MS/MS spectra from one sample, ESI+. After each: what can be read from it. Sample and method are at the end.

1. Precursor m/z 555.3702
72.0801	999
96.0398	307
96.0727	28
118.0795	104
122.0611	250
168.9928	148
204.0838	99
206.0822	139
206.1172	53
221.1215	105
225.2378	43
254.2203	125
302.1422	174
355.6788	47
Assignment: No annotation. Retention 1123 s.

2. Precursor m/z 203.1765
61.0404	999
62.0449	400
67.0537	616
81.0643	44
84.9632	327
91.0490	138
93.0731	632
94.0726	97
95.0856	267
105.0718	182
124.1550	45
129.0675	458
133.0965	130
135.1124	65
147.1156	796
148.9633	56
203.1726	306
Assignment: No annotation. Retention 1125 s.

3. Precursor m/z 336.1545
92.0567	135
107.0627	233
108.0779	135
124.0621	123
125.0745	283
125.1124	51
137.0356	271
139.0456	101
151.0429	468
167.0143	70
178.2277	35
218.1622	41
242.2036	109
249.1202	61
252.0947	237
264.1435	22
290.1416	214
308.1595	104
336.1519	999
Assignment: Not annotated. Retention 1127 s.

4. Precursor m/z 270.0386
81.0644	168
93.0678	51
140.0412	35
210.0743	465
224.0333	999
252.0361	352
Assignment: No confident match or formula. Retention 1440 s.

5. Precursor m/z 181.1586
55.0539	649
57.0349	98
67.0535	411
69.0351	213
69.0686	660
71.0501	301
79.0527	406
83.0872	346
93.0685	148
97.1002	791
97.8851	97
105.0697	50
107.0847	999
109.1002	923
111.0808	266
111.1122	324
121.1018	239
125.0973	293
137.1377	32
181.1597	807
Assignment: Fragments: 109.1002 C8H13+, 107.0847 C8H11+. Ion formula C12H21O+; adduct and structure open. Retention 1482 s.

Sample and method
Organism: Streptomyces sp.
Acquired on: 6530A Q-TOF LC/MS
Preparation in this study: Bacterial extracts at 300 ng/uL, 2 uL injection, reverse phase C18 LC, positive electrospray ionization on an Agilent 6530A Q-TOF.
Dataset: Mexican Actinobacterial Isolates
